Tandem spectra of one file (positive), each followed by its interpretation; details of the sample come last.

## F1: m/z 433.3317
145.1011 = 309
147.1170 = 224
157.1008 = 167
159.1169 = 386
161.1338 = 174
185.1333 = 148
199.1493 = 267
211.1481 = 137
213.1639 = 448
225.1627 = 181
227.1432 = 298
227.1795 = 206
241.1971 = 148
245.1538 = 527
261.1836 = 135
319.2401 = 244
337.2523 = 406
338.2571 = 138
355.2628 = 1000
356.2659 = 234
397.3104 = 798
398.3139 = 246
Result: Ion formula C27H45O4+; adduct and structure open. Likely class: Steroids and steroid derivatives. Confidence 0.98. RT = 5.4 min.
Fragment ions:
- 397.3104: C27H41O2+ (2 H2O lost)
- 355.2628: C24H35O2+ (C3H10O2 lost)
- 337.2523: C24H33O+ (C3H12O3 lost)
- 245.1538: C16H21O2+
- 227.1795: C17H23+
- 227.1432: C16H19O+
- 213.1639: C16H21+
- 211.1481: C16H19+
- 185.1333: C14H17+
- 159.1169: C12H15+
- 157.1008: C12H13+
- 147.1170: C11H15+
- 145.1011: C11H13+
Candidates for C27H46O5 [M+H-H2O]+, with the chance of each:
- CC(C)OC(=O)CCC(C)C1CCC2C3C(O)CC4CC(O)CCC4(C)C3CC(O)C12C 39%
- CCCOC(=O)CCC(C)C1CCC2C3C(O)CC4CC(O)CCC4(C)C3CC(O)C12C 12%
- CC(C)OC1CC2CC(O)CCC2(C)C2CC(O)C3(C)C(C(C)CCC(=O)O)CCC3C12 4%
- CC(C)OC1CCC2(C)C(C1)CC(O)C1C2CC(O)C2(C)C(C(C)CCC(=O)O)CCC12 4%
- other 41%

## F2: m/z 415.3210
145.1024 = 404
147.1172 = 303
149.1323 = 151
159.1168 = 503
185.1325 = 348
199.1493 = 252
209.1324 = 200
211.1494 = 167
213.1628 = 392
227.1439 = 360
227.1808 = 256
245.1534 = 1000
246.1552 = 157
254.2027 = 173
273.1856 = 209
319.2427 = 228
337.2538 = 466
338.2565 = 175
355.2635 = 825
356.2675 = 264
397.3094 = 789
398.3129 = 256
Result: Ion formula C27H43O3+; adduct and structure open. Likely class: Steroids and steroid derivatives. Confidence 1.00. RT = 5.4 min.
Fragment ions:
- 397.3094: C27H41O2+ (H2O lost)
- 355.2635: C24H35O2+ (C3H8O lost)
- 337.2538: C24H33O+ (C3H10O2 lost)
- 319.2427: C24H31+ (C3H12O3 lost)
- 273.1856: C18H25O2+
- 254.2027: C19H26+•
- 245.1534: C16H21O2+
- 227.1439: C16H19O+
- 213.1628: C16H21+
- 209.1324: C16H17+
- 185.1325: C14H17+
- 159.1168: C12H15+
- 149.1323: C11H17+
- 147.1172: C11H15+

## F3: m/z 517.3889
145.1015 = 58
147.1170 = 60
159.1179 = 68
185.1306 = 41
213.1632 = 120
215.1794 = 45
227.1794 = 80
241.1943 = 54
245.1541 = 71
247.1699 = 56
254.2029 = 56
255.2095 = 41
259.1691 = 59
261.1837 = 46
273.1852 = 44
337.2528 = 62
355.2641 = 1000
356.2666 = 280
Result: Ion formula C32H53O5+; adduct and structure open. Likely class: Steroids and steroid derivatives. Confidence 0.92. RT = 5.5 min.
Fragment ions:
- 355.2641: C24H35O2+
- 273.1852: C18H25O2+
- 259.1691: C17H23O2+
- 247.1699: C16H23O2+
- 245.1541: C16H21O2+
- 241.1943: C18H25+
- 227.1794: C17H23+
- 215.1794: C16H23+
- 213.1632: C16H21+
- 147.1170: C11H15+
- 145.1015: C11H13+
Candidates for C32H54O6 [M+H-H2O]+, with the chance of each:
- CCCCCCCC(=O)OC1CCC2(C)C(C1)CC(O)C1C2CC(O)C2(C)C(C(C)CCC(=O)O)CCC12 15%
- CCC(C)C(=O)OC1CCC2(C)C(C1)CC(O)C1C2CC(O)C2(C)C(C(C)CCC(=O)OC(C)C)CCC12 (in silico) 3%
- other 82%

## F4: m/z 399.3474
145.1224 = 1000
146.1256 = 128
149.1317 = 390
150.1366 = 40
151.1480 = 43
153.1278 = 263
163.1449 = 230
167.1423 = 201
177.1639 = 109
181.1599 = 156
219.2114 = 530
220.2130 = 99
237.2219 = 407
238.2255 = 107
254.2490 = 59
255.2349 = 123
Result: C24H47O4+; most likely C24H46O4 as [M+H]+. No structure assigned. Likely class: Fatty Acyls. Confidence 0.99. RT = 5.6 min.
Fragment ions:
- 237.2219: C16H29O+
- 219.2114: C16H27+
- 177.1639: C13H21+
- 167.1423: C11H19O+
- 153.1278: C10H17O+
- 151.1480: C11H19+
- 149.1317: C11H17+
- 145.1224: C8H17O2+
Candidates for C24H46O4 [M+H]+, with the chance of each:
- 3-hydroxy palmitic acid-C8:0, CCCCCCCCCCCCCC(CC(=O)O)OC(=O)CCCCCCC 11%
- 16-octanoyloxyhexadecanoic acid, CCCCCCCC(=O)OCCCCCCCCCCCCCCCC(=O)O 8%
- other 81%

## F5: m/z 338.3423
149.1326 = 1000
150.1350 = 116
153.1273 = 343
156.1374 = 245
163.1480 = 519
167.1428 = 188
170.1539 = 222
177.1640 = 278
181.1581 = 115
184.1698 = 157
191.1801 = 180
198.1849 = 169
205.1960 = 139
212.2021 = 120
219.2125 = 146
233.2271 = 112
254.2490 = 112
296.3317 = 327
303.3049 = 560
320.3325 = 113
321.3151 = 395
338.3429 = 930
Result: C22H44NO+; most likely C22H43NO as [M+H]+. No structure assigned. Confidence 0.99. RT = 5.8 min.
Fragment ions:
- 338.3429: precursor
- 321.3151: C22H41O+ (NH3 lost)
- 303.3049: C22H39+ (H2O + NH3 lost)
- 296.3317: C20H42N+ (C2H2O lost)
- 198.1849: C12H24NO+
- 184.1698: C11H22NO+
- 181.1581: C12H21O+
- 177.1640: C13H21+
- 170.1539: C10H20NO+
- 167.1428: C11H19O+
- 163.1480: C12H19+
- 156.1374: C9H18NO+
- 153.1273: C10H17O+
- 149.1326: C11H17+

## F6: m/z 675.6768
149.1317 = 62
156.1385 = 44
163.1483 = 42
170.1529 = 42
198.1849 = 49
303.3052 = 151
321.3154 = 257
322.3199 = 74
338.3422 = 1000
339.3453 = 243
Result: Ion formula C44H87N2O2+; adduct and structure open. Likely class: Fatty Acyls. Confidence 1.00. RT = 5.8 min.
Fragment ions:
- 338.3422: C22H44NO+
- 321.3154: C22H41O+
- 303.3052: C22H39+
- 198.1849: C12H24NO+
- 163.1483: C12H19+
- 156.1385: C9H18NO+
- 149.1317: C11H17+

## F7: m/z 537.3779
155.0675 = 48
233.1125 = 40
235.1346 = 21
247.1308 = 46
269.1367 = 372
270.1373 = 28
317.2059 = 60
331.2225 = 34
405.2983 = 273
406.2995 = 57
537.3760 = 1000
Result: C29H54NaO7+; most likely C29H54O7 as [M+Na]+. No structure assigned. Confidence 0.95. RT = 5.9 min.
Fragment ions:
- 537.3760: precursor
- 405.2983: C23H42NaO4+
- 269.1367: C12H22NaO5+
- 247.1308: C13H20NaO3+
- 155.0675: C6H12NaO3+

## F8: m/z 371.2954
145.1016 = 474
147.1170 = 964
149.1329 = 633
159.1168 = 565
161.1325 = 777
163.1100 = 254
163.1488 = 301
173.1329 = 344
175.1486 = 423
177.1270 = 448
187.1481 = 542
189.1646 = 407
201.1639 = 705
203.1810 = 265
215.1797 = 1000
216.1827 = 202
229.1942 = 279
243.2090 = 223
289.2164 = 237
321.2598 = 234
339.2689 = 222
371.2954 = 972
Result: Ion formula C25H39O2+; adduct and structure open. Likely class: Steroids and steroid derivatives. Confidence 1.00. RT = 6.1 min.
Fragment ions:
- 371.2954: precursor
- 339.2689: C24H35O+ (CH4O lost)
- 289.2164: C19H29O2+ (C6H10 lost)
- 229.1942: C17H25+
- 215.1797: C16H23+
- 201.1639: C15H21+
- 189.1646: C14H21+
- 187.1481: C14H19+
- 177.1270: C12H17O+
- 175.1486: C13H19+
- 173.1329: C13H17+
- 163.1488: C12H19+
- 161.1325: C12H17+
- 159.1168: C12H15+
- 149.1329: C11H17+
- 147.1170: C11H15+
- 145.1016: C11H13+

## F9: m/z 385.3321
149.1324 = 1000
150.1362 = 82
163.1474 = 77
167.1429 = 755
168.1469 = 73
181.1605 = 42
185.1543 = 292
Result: C23H45O4+; most likely C23H44O4 as [M+H]+. No structure assigned. Likely class: Fatty Acyls. Confidence 0.98. RT = 6.2 min.
Fragment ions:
- 185.1543: C11H21O2+
- 167.1429: C11H19O+
- 163.1474: C12H19+
- 149.1324: C11H17+
Candidates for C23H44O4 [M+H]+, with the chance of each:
- 3-dodecanoyloxyundecanoic acid, CCCCCCCCCCCC(=O)OC(CCCCCCCC)CC(=O)O 30%
- other 70%

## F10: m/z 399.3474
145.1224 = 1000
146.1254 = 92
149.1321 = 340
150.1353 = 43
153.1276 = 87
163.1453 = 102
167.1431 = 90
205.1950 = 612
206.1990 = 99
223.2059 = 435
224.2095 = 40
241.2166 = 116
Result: [M+H]+ of 3-hydroxy palmitic acid-C8:0 (C24H46O4); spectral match. O(C(=O)CCCCCCC)C(CCCCCCCCCCCCC)CC(=O)O Branching and double-bond position are not determined by this spectrum. RT = 6.2 min.
Fragment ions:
- 241.2166: C15H29O2+
- 223.2059: C15H27O+
- 205.1950: C15H25+
- 167.1431: C11H19O+
- 153.1276: C10H17O+
- 149.1321: C11H17+
- 145.1224: C8H17O2+

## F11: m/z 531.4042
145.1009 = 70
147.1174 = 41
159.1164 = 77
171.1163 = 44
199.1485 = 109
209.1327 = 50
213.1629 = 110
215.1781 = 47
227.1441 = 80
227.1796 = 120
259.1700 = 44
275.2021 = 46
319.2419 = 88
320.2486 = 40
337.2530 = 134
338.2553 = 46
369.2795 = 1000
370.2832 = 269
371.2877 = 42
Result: Ion formula C33H55O5+; adduct and structure open. Likely class: Steroids and steroid derivatives. Confidence 0.93. RT = 6.3 min.
Fragment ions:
- 369.2795: C25H37O2+
- 259.1700: C17H23O2+
- 227.1796: C17H23+
- 213.1629: C16H21+
- 209.1327: C16H17+
- 199.1485: C15H19+
- 171.1163: C13H15+
- 159.1164: C12H15+
- 147.1174: C11H15+
- 145.1009: C11H13+

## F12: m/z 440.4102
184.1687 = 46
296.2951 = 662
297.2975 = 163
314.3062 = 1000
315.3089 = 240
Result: Ion formula C27H54NO3+; adduct and structure open. Likely class: Fatty Acyls. Confidence 0.97. RT = 6.4 min.
Fragment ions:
- 314.3062: C19H40NO2+
- 296.2951: C19H38NO+
- 184.1687: C11H22NO+

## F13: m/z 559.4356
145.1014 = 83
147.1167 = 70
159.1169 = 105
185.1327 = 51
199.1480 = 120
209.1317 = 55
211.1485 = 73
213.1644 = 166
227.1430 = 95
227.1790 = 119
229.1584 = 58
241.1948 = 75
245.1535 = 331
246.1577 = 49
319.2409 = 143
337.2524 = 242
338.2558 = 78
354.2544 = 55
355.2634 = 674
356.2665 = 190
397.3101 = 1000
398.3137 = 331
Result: Ion formula C35H59O5+; adduct and structure open. Likely class: Steroids and steroid derivatives. Confidence 1.00. RT = 6.6 min.
Fragment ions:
- 397.3101: C27H41O2+
- 355.2634: C24H35O2+
- 245.1535: C16H21O2+
- 241.1948: C18H25+
- 229.1584: C16H21O+
- 227.1790: C17H23+
- 227.1430: C16H19O+
- 213.1644: C16H21+
- 211.1485: C16H19+
- 209.1317: C16H17+
- 199.1480: C15H19+
- 185.1327: C14H17+
- 159.1169: C12H15+
- 147.1167: C11H15+
- 145.1014: C11H13+

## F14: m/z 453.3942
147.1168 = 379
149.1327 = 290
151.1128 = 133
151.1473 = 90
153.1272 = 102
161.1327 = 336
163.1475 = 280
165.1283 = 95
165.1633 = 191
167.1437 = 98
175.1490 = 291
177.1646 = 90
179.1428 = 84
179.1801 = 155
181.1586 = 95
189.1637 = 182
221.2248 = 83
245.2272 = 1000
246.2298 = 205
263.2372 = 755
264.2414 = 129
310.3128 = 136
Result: C28H53O4+; most likely C28H52O4 as [M+H]+. No structure assigned. Likely class: Fatty Acyls. Confidence 0.99. RT = 6.8 min.
Fragment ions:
- 263.2372: C18H31O+
- 245.2272: C18H29+
- 189.1637: C14H21+
- 181.1586: C12H21O+
- 179.1801: C13H23+
- 179.1428: C12H19O+
- 177.1646: C13H21+
- 175.1490: C13H19+
- 167.1437: C11H19O+
- 165.1633: C12H21+
- 163.1475: C12H19+
- 161.1327: C12H17+
- 153.1272: C10H17O+
- 151.1473: C11H19+
- 149.1327: C11H17+
- 147.1168: C11H15+

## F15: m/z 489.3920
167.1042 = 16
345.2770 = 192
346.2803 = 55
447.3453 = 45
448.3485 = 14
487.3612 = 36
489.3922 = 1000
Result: C29H54NaO4+; most likely C29H54O4 as [M+Na]+. No structure assigned. Likely class: Fatty Acyls. Another ion of the same compound would help confirm this. Confidence 0.93. RT = 7.0 min.
Fragment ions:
- 489.3922: precursor
- 447.3453: C26H48NaO4+ (C3H6 lost)
- 345.2770: C21H38NaO2+
- 167.1042: C8H16NaO2+

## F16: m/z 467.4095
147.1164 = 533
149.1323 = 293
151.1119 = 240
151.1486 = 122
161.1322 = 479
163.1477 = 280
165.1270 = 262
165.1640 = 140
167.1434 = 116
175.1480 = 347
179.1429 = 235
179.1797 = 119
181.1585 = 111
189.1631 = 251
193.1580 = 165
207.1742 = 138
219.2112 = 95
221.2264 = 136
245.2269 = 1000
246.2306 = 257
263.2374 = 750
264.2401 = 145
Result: C29H55O4+; most likely C29H54O4 as [M+H]+. No structure assigned. Likely class: Fatty Acyls. Confidence 1.00. RT = 7.1 min.
Fragment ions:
- 263.2374: C18H31O+
- 245.2269: C18H29+
- 221.2264: C16H29+
- 219.2112: C16H27+
- 207.1742: C14H23O+
- 193.1580: C13H21O+
- 189.1631: C14H21+
- 181.1585: C12H21O+
- 179.1797: C13H23+
- 179.1429: C12H19O+
- 175.1480: C13H19+
- 167.1434: C11H19O+
- 165.1640: C12H21+
- 165.1270: C11H17O+
- 163.1477: C12H19+
- 161.1322: C12H17+
- 151.1486: C11H19+
- 151.1119: C10H15O+
- 149.1323: C11H17+
- 147.1164: C11H15+
Candidates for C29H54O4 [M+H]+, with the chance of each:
- CCCCCCCCCCC(=O)OC(CC=CCCCCCCCC(=O)O)CCCCCC 17%
- CCCCCCCCC=CCCCCCC(CC(=O)O)OC(=O)CCCCCCCCCC (in silico) 3%
- other 80%

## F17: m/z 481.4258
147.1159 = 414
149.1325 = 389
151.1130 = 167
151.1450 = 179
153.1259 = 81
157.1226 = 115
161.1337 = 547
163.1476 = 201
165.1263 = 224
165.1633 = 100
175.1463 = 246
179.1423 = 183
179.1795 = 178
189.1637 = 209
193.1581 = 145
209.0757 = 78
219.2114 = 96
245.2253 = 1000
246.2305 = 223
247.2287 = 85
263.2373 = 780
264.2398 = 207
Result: Level 2: C30H56O4 | [M+H]+ | C(CCC=CCC(CCCCCC)OC(=O)CCCCCCCCCCC)CCCCC(=O)O Chain, branch and double-bond positions are not determined. RT = 7.3 min.
Fragment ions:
- 263.2373: C18H31O+
- 219.2114: C16H27+
- 193.1581: C13H21O+
- 189.1637: C14H21+
- 179.1795: C13H23+
- 179.1423: C12H19O+
- 165.1633: C12H21+
- 163.1476: C12H19+
- 149.1325: C11H17+
- 147.1159: C11H15+

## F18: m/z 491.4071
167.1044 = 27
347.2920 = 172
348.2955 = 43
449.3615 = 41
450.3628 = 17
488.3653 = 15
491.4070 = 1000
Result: C29H56NaO4+; most likely C29H56O4 as [M+Na]+. No structure assigned. Likely class: Fatty Acyls. Another ion of the same compound would help confirm this. Confidence 0.93. RT = 7.4 min.
Fragment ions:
- 491.4070: precursor
- 449.3615: C26H50NaO4+ (C3H6 lost)
- 347.2920: C21H40NaO2+
- 167.1044: C8H16NaO2+

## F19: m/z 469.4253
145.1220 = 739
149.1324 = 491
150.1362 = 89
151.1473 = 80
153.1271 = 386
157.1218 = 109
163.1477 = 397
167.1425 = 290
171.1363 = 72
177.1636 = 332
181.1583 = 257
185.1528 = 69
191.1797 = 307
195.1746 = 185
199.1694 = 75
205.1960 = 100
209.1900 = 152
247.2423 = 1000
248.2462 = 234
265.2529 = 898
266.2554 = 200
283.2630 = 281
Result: C29H57O4+; most likely C29H56O4 as [M+H]+. No structure assigned. Likely class: Fatty Acyls. Confidence 1.00. RT = 7.4 min.
Fragment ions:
- 283.2630: C18H35O2+
- 265.2529: C18H33O+
- 247.2423: C18H31+
- 209.1900: C14H25O+
- 199.1694: C12H23O2+
- 195.1746: C13H23O+
- 191.1797: C14H23+
- 185.1528: C11H21O2+
- 181.1583: C12H21O+
- 177.1636: C13H21+
- 167.1425: C11H19O+
- 163.1477: C12H19+
- 157.1218: C9H17O2+
- 153.1271: C10H17O+
- 151.1473: C11H19+
- 149.1324: C11H17+
- 145.1220: C8H17O2+

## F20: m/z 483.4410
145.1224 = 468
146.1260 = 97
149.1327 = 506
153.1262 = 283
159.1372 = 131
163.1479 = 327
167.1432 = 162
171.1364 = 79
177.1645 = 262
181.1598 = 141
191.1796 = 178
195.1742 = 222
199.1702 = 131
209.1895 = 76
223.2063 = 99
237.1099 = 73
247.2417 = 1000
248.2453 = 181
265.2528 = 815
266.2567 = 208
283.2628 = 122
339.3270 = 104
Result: C30H59O4+; most likely C30H58O4 as [M+H]+. No structure assigned. Likely class: Fatty Acyls. Confidence 0.98. RT = 7.6 min.
Fragment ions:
- 283.2628: C18H35O2+
- 265.2528: C18H33O+
- 247.2417: C18H31+
- 223.2063: C15H27O+
- 209.1895: C14H25O+
- 199.1702: C12H23O2+
- 195.1742: C13H23O+
- 191.1796: C14H23+
- 177.1645: C13H21+
- 167.1432: C11H19O+
- 163.1479: C12H19+
- 159.1372: C9H19O2+
- 149.1327: C11H17+
- 145.1224: C8H17O2+

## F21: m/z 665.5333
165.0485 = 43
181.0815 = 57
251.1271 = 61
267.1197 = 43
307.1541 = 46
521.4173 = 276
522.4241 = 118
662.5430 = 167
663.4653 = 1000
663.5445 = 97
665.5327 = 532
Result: Not annotated. RT = 8.1 min

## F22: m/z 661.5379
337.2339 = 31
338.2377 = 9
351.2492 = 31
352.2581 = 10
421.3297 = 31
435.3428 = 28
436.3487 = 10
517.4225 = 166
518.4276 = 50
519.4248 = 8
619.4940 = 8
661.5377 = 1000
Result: C39H74NaO6+; most likely C39H74O6 as [M+Na]+. No structure assigned. Likely class: Glycerolipids. Confidence 0.91. RT = 9.3 min.
Fragment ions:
- 661.5377: precursor
- 517.4225: C31H58NaO4+
- 435.3428: C25H48NaO4+
- 351.2492: C19H36NaO4+
- 337.2339: C18H34NaO4+

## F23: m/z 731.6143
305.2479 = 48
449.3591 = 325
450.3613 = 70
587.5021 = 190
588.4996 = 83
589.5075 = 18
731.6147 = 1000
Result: C44H84NaO6+; most likely C44H84O6 as [M+Na]+. No structure assigned. Likely class: Glycerolipids. Confidence 0.90. RT = 9.5 min.
Fragment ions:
- 731.6147: precursor
- 587.5021: C36H68NaO4+
- 449.3591: C26H50NaO4+
- 305.2479: C20H33O2+

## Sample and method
Instrument: maXis
Study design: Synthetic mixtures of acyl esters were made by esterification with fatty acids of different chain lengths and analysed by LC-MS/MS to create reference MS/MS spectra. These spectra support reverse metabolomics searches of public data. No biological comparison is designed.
Sample: method: LC-MS/MS, maXis Q-ToF, positive mode; run type: standard; material: synthetic acyl ester mixture with fatty acid C8:0
Project: Synthetic mixtures of acyl esters
